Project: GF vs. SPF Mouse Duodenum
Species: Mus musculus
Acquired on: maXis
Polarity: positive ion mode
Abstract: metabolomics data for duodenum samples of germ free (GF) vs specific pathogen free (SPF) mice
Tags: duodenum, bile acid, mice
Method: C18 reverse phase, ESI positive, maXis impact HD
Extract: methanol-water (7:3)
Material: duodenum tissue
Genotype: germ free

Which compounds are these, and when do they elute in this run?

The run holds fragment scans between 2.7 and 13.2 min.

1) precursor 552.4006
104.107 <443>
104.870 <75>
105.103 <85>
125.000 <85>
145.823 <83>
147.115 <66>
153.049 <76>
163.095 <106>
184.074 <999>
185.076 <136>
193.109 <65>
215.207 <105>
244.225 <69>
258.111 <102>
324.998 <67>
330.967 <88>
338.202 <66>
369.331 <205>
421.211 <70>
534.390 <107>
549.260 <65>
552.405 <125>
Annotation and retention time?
Level 3: LPC 20:0 | C28H58NO7P | [M+H]+. tR 8.2 min.
Peaks: m/z 104.107 C5H14NO+; m/z 125.000 C2H6O4P+; m/z 184.074 C5H15NO4P+; m/z 258.111 C8H21NO6P+; m/z 534.390 C28H57NO6P+ (H2O lost); m/z 552.405 precursor

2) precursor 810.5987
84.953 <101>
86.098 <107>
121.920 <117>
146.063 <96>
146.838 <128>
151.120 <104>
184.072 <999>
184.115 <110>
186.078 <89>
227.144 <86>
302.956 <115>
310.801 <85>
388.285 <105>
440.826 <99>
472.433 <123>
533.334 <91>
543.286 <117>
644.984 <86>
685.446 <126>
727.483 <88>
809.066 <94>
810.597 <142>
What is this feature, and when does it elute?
phosphatidylcholine; PC 38:4; C46H84NO8P; [M+H]+. Only the total of carbons and double bonds is known. tR 10.0 min.
Peaks: m/z 227.144 C16H19O+; m/z 388.285 C24H38NO3+; m/z 810.597 precursor

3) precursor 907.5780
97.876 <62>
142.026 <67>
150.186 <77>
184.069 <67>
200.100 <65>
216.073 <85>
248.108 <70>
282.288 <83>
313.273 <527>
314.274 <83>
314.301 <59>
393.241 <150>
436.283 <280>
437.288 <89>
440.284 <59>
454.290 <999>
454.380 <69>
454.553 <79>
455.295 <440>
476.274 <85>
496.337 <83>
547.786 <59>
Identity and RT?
Ion formula probably C42H89N2O14P2+. Confidence 0.77. tR 6.8 min.
Peaks: m/z 142.026 C2H9NO4P+; m/z 248.108 C17H14NO+; m/z 313.273 C19H37O3+

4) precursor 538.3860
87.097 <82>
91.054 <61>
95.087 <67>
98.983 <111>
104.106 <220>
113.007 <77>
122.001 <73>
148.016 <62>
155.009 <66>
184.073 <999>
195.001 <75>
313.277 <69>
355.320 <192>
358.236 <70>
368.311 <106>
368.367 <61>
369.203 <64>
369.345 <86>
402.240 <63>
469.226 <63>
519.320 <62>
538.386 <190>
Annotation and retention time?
lysophosphatidylcholine; LPC 19:0; C27H56NO7P; [M+H]+. tR 7.7 min.
Peaks: m/z 91.054 C7H7+; m/z 104.106 C5H14NO+; m/z 148.016 C4H7NO3P+; m/z 184.073 C5H15NO4P+; m/z 355.320 C22H43O3+; m/z 358.236 C15H37NO6P+; m/z 369.203 C16H34O7P+; m/z 538.386 precursor

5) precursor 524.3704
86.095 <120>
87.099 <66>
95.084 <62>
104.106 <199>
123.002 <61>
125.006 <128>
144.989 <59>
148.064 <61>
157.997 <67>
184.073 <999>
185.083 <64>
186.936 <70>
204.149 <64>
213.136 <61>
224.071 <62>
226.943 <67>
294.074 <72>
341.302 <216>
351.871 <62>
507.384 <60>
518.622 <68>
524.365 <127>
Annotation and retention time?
[M+H]+ of LPC 18:0, C26H54NO7P (rule-based lipid annotation). tR 8.0 min.
Peaks: m/z 104.106 C5H14NO+; m/z 184.073 C5H15NO4P+; m/z 524.365 precursor

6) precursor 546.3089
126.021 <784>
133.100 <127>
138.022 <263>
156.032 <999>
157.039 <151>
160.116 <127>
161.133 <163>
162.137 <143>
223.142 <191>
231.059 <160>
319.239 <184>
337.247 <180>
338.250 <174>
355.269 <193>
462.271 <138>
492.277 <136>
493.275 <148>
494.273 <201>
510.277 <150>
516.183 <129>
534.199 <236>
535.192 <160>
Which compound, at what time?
Composition C27H48NO8S+; not identified further. Confidence 0.92. tR 4.3 min.
Peaks: m/z 126.021 C2H8NO3S+; m/z 133.100 C10H13+; m/z 138.022 C3H8NO3S+; m/z 156.032 C3H10NO4S+; m/z 160.116 C8H18NS+; m/z 161.133 C12H17+; m/z 338.250 C20H36NOS+; m/z 492.277 C27H42NO5S+ (3 H2O lost)
Structure candidates for C27H47NO8S [M+H]+, most likely first: CC(CCC(=O)NC(CO)CS(=O)(=O)O)C1CCC2C3C(O)CC4CC(O)CCC4(C)C3CC(O)C12C: 0.14; other: 0.86

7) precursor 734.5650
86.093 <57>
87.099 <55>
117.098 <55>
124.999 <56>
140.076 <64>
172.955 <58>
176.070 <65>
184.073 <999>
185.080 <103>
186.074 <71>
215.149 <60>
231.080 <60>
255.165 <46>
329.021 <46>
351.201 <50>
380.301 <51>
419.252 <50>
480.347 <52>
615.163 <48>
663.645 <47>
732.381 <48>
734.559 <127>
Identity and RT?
phosphatidylcholine; PC 32:0; C40H80NO8P; [M+H]+. tR 9.4 min.
Peaks: m/z 124.999 C2H6O4P+; m/z 176.070 C10H10NO2+; m/z 184.073 C5H15NO4P+
